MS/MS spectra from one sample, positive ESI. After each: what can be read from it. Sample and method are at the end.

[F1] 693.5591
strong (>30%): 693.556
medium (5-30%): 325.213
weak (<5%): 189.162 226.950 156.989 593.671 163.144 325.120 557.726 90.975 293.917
No confident match or formula.

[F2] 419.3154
strong (>30%): 71.086 [C5H11+] 149.023 [C8H5O3+] 57.070 [C4H9+] 85.101 [C6H13+] 43.055 [C3H7+]
medium (5-30%): 64.977 150.026 311.827 127.148 [C9H19+] 90.976 195.031
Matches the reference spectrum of Bis(3,5,5-trimethylhexyl) phthalate. Formula C26H42O4, ion [M+H]+, structure O=C(OCCC(C)CC(C)(C)C)c1ccccc1C(=O)OCCC(C)CC(C)(C)C. Regioisomers cannot be ruled out by MS2. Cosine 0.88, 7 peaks.

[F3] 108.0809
strong (>30%): 108.081 [C7H10N+ precursor]
medium (5-30%): 65.039 [C5H5+] 41.039 [C3H5+] 67.055 [C5H7+] 42.034 [C2H4N+] 92.048 [C6H6N+] 93.058 [C6H7N+•] 79.054 [C6H7+]
weak (<5%): 80.048 [C5H6N+] 81.055 52.018
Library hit: 2,6-Dimethylpyridine; C7H9N; [M+H]+; Cc1cccc(C)n1. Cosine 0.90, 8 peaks.

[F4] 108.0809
strong (>30%): 108.080 [C7H10N+ precursor]
medium (5-30%): 67.055 [C5H7+] 92.049 [C6H6N+] 41.040 81.057 66.047 42.034 [C2H4N+]
weak (<5%): 78.033 [C5H4N+] 53.038 [C4H5+] 55.042 93.057 62.999
Composition C7H10N+; not identified further.

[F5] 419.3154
strong (>30%): 149.023 [C8H5O3+] 71.085 [C5H11+] 85.102 [C6H13+] 57.070 [C4H9+]
medium (5-30%): 43.054 [C3H7+] 230.867 90.976 64.978 127.145 58.072
weak (<5%): 351.242
Level 2: Bis(3,5,5-trimethylhexyl) phthalate | C26H42O4 | [M+H]+ | CC(CCOC(=O)c1ccccc1C(=O)OCCC(C)CC(C)(C)C)CC(C)(C)C Isomers are not excluded. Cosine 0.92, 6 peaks.

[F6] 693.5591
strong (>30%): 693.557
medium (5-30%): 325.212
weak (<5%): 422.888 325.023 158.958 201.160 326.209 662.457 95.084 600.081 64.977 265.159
No confident match or formula.

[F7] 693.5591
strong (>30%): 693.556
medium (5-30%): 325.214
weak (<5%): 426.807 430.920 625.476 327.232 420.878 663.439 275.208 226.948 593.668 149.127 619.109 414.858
Unknown.

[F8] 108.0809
strong (>30%): 108.081 [C7H10N+ precursor]
medium (5-30%): 67.055 [C5H7+] 65.039 [C5H5+] 92.049 [C6H6N+] 42.034 [C2H4N+] 93.059
weak (<5%): 41.040 79.053 [C6H7+] 80.050 [C5H6N+] 81.056 52.032 91.055 106.064
C7H9N, seen as [M+H]+. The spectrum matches 2,6-Dimethylpyridine, Cc1cccc(C)n1 (MSI level 2). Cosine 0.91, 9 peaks.

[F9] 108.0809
strong (>30%): 108.080 [C7H10N+ precursor] 67.055 [C5H7+]
medium (5-30%): 65.039 [C5H5+] 42.035 [C2H4N+] 93.057 [C6H7N+•] 92.050 [C6H6N+] 41.039 [C3H5+] 80.051 79.056
weak (<5%): 66.044 81.058
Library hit: 2,6-Dimethylpyridine; C7H9N; [M+H]+; Cc1cccc(C)n1. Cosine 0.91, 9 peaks.

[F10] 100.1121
strong (>30%): 44.050 [C2H6N+] 72.081 [C4H10N+]
medium (5-30%): 55.055 [C4H7+] 72.937 41.039 [C3H5+] 100.112 [C6H14N+ precursor] 71.929 58.029 55.935 70.064 [C4H8N+] 83.084 [C6H11+]
weak (<5%): 57.935
C6H14N+; most likely C6H13N as [M+H]+. No structure assigned.
Ranked candidates for C6H13N [M+H]+: CC1CCCCN1 0.13 | Cyclohexylamine, NC1CCCCC1 0.06 | 2,5-dimethylpyrrolidine, CC1CCC(C)N1 0.03 | other 0.78

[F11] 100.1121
strong (>30%): 44.050 [C2H6N+] 72.081 [C4H10N+]
medium (5-30%): 55.055 [C4H7+] 100.112 [C6H14N+ precursor] 58.029 72.937 71.930
weak (<5%): 70.064 43.042 42.035
C6H14N+; most likely C6H13N as [M+H]+. No structure assigned.
Ranked candidates for C6H13N [M+H]+: CC1CCCCN1 0.13 | Cyclohexylamine, NC1CCCCC1 0.06 | 2,5-dimethylpyrrolidine, CC1CCC(C)N1 0.03 | other 0.78

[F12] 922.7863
strong (>30%): 922.782 [C59H104NO6+ precursor] 601.517 [C39H69O4+] 625.517 [C41H69O4+] 905.756 [C59H101O6+] 575.500 [C37H67O4+]
medium (5-30%): 649.518 [C43H69O4+] 623.502 [C41H67O4+] 287.236 [C20H31O+] 313.257 203.180 [C15H23+] 602.523 269.225 [C20H29+] 337.272 [C21H37O3+] 201.162
[M+NH4]+ of TG 56:7, C59H100O6 (rule-based lipid annotation).

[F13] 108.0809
strong (>30%): 108.080 [C7H10N+ precursor]
medium (5-30%): 67.054 [C5H7+] 65.039 [C5H5+] 92.050 [C6H6N+] 41.039 [C3H5+] 52.031
weak (<5%): 93.056 [C6H7N+•] 81.069 66.046 79.056 90.903 65.061
Level 2: 2,6-Dimethylpyridine | C7H9N | [M+H]+ | Cc1cccc(C)n1 The isomer 3,5-Dimethylpyridine (Cc1cncc(C)c1) fits about as well. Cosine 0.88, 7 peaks.

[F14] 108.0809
strong (>30%): 108.080 [C7H10N+ precursor]
medium (5-30%): 67.055 [C5H7+] 65.040 [C5H5+] 92.049 [C6H6N+] 41.039 [C3H5+] 53.039
weak (<5%): 81.061 106.063 63.001 79.052 80.048 42.034 [C2H4N+] 66.045
Neutral formula C7H9N ([M+H]+); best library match 2,6-Dimethylpyridine, SMILES Cc1cccc(C)n1. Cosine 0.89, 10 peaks.

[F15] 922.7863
strong (>30%): 601.517 [C39H69O4+] 922.782 [C59H104NO6+ precursor] 625.518 [C41H69O4+]
medium (5-30%): 905.756 [C59H101O6+] 623.501 [C41H67O4+] 575.500 [C37H67O4+] 287.236 [C20H31O+] 602.520 337.274 [C21H37O3+] 269.224 [C20H29+] 649.517 [C43H69O4+] 203.177 81.070 [C6H9+] 626.515 [C40H68NO4+]
Lipid: TG 56:7 (C59H100O6, [M+NH4]+).

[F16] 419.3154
strong (>30%): 71.086 [C5H11+] 149.022 [C8H5O3+] 57.070 [C4H9+] 85.101 [C6H13+]
medium (5-30%): 43.054 [C3H7+] 58.073
weak (<5%): 372.798
Bis(3,5,5-trimethylhexyl) phthalate, C26H42O4, [M+H]+, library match (level 2). SMILES C(C)(CCOC(=O)c1ccccc1C(=O)OCCC(C)CC(C)(C)C)CC(C)(C)C Could also be Maxacalcitol (C=C1C(=CC=C2CCCC3(C)C2CCC3C(C)OCCC(C)(C)O)CC(O)CC1O). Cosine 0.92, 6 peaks.

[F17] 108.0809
strong (>30%): 108.081 [C7H10N+ precursor] 67.054 [C5H7+]
medium (5-30%): 92.050 [C6H6N+] 93.057 [C6H7N+•] 65.040 [C5H5+] 41.039 [C3H5+] 79.056
weak (<5%): 42.033 [C2H4N+] 91.041 68.058 80.046
Putatively 2,6-Dimethylpyridine (C7H9N, [M+H]+): Cc1cccc(C)n1 Could also be 3,5-Dimethylpyridine (Cc1cncc(C)c1). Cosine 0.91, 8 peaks.

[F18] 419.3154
strong (>30%): 71.086 [C5H11+] 149.023 [C8H5O3+] 57.070 [C4H9+] 85.102 [C6H13+]
medium (5-30%): 43.055 [C3H7+] 86.104 297.837 295.822 282.995 302.258 373.241 72.091
weak (<5%): 81.070 64.978
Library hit: Bis(3,5,5-trimethylhexyl) phthalate; C26H42O4; [M+H]+; CC(CCOC(=O)c1ccccc1C(=O)OCCC(C)CC(C)(C)C)CC(C)(C)C. The spectrum does not separate it from Diisononyl phthalate (CC(C)CCCCCCOC(=O)c1ccccc1C(=O)OCCCCCCC(C)C). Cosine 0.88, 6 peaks.

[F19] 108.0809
strong (>30%): 108.081 [C7H10N+ precursor]
medium (5-30%): 65.039 [C5H5+] 41.039 [C3H5+] 67.055 [C5H7+] 80.049 [C5H6N+] 93.060 92.050 [C6H6N+]
weak (<5%): 42.034 [C2H4N+] 81.068 55.041 66.047 79.055 [C6H7+] 91.039
[M+H]+ of 2,6-Dimethylpyridine (C7H9N); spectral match. Cc1cccc(C)n1 Stereochemistry is not determined. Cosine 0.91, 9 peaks.

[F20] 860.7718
strong (>30%): 563.502 [C36H67O4+] 561.486 [C36H65O4+] 601.518 [C39H69O4+] 587.501 [C38H67O4+] 860.769 [C54H102NO6+ precursor] 575.501 [C37H67O4+]
medium (5-30%): 564.501 [C35H66NO4+] 843.740 [C54H99O6+] 562.490 602.520 263.233
weak (<5%): 589.512 573.483 [C37H65O4+] 576.511
[M+NH4]+ of TG 51:3, C54H98O6 (rule-based lipid annotation). Only the total of carbons and double bonds is known.

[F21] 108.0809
strong (>30%): 108.080 [C7H10N+ precursor]
medium (5-30%): 67.054 [C5H7+] 92.050 [C6H6N+] 65.038 [C5H5+] 93.057 [C6H7N+•] 80.051 42.035 41.040
weak (<5%): 91.053 77.038 79.052 81.058 78.035
Putatively 2,6-Dimethylpyridine (C7H9N, [M+H]+): Cc1cccc(C)n1 Isomers are not excluded. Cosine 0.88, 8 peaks.

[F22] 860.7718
strong (>30%): 563.501 [C36H67O4+] 561.487 [C36H65O4+] 587.500 [C38H67O4+] 601.519 [C39H69O4+] 860.771 [C54H102NO6+ precursor] 575.502 [C37H67O4+]
medium (5-30%): 564.506 573.492 843.741 [C54H99O6+] 577.519 [C37H69O4+] 588.507 589.524 95.085 [C7H11+] 602.522
[M+NH4]+ of TG 51:3, C54H98O6 (rule-based lipid annotation).

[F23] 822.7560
strong (>30%): 549.486 [C35H65O4+] 523.471 [C33H63O4+] 577.519 [C37H69O4+] 551.502 [C35H67O4+]
medium (5-30%): 822.751 [C51H100NO6+ precursor] 521.453 [C33H61O4+] 550.488 605.548 [C39H73O4+] 579.532 [C37H71O4+] 524.472 578.522
weak (<5%): 95.085 [C7H11+]
triacylglycerol; TG 48:1; C51H96O6; [M+NH4]+.

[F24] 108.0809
strong (>30%): 108.081 [C7H10N+ precursor]
medium (5-30%): 67.055 [C5H7+] 65.038 [C5H5+] 92.050 [C6H6N+] 41.039 [C3H5+] 42.035 [C2H4N+] 79.053 [C6H7+] 93.057 [C6H7N+•]
weak (<5%): 81.056 80.052
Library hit: 2,6-Dimethylpyridine; C7H9N; [M+H]+; Cc1cccc(C)n1. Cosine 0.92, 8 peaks.

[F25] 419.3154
strong (>30%): 71.085 [C5H11+] 149.023 [C8H5O3+] 57.070 [C4H9+] 85.101 [C6H13+]
medium (5-30%): 43.054 [C3H7+]
weak (<5%): 46.065
Level 2: Bis(3,5,5-trimethylhexyl) phthalate | C26H42O4 | [M+H]+ | CC(CCOC(=O)c1ccccc1C(=O)OCCC(C)CC(C)(C)C)CC(C)(C)C Regioisomers cannot be ruled out by MS2. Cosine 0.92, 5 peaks.

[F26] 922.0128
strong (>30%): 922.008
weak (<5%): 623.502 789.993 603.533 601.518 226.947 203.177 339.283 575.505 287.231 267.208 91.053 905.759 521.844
Unknown.

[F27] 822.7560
strong (>30%): 549.487 [C35H65O4+] 523.468 [C33H63O4+] 551.498 [C35H67O4+] 577.518 [C37H69O4+]
medium (5-30%): 521.456 [C33H61O4+] 550.491 822.750 [C51H100NO6+ precursor] 83.086 [C6H11+] 237.217 578.519 606.553
weak (<5%): 552.500 278.895 313.275
Level 3: TG 48:1 | C51H96O6 | [M+NH4]+.

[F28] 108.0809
strong (>30%): 108.081 [C7H10N+ precursor]
medium (5-30%): 67.055 [C5H7+] 92.050 [C6H6N+] 65.039 [C5H5+] 66.047
weak (<5%): 93.058 [C6H7N+•] 41.040 [C3H5+] 42.034 [C2H4N+] 81.045 53.039 67.040 80.049 [C5H6N+]
Level 2: 2,6-Dimethylpyridine | C7H9N | [M+H]+ | Cc1cccc(C)n1 Isomers are not excluded. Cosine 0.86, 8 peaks.

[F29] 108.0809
strong (>30%): 108.081 [C7H10N+ precursor]
medium (5-30%): 67.055 [C5H7+] 65.039 [C5H5+] 41.039 [C3H5+] 92.050 [C6H6N+] 80.049 [C5H6N+]
weak (<5%): 42.034 [C2H4N+] 53.039 66.046 91.055 57.934 81.056 58.065
[M+H]+ of 2,6-Dimethylpyridine (C7H9N); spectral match. c1(C)cccc(C)n1. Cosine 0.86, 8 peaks.

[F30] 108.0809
strong (>30%): 108.080 [C7H10N+ precursor]
medium (5-30%): 67.055 [C5H7+] 65.038 [C5H5+] 41.039 [C3H5+] 92.050 [C6H6N+] 93.057 [C6H7N+•]
weak (<5%): 106.065 77.040 62.998 80.050 [C5H6N+] 53.038 63.022 42.034 [C2H4N+] 55.934
[M+H]+, C7H9N, Cc1cccc(C)n1, 2,6-Dimethylpyridine [level 2] Isomers are not excluded. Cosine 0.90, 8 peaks.

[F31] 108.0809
strong (>30%): 108.080 [C7H10N+ precursor]
medium (5-30%): 65.039 [C5H5+] 67.055 [C5H7+] 92.050 [C6H6N+] 93.057 [C6H7N+•] 42.035 [C2H4N+] 79.054 [C6H7+]
weak (<5%): 41.039 [C3H5+] 81.069 59.072 40.031
Putatively 2,6-Dimethylpyridine (C7H9N, [M+H]+): Cc1cccc(C)n1 Ambiguous: 3,5-Dimethylpyridine (Cc1cncc(C)c1) fits too. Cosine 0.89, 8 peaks.

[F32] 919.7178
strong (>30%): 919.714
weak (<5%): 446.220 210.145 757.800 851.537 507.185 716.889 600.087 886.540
Unknown.

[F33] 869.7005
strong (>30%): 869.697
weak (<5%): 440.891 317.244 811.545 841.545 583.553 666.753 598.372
No annotation.

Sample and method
Species: Homo sapiens
Instrument: 6545 Q-TOF LC/MS
Project: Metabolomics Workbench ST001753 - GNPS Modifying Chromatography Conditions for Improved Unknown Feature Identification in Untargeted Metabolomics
Keywords: GNPS
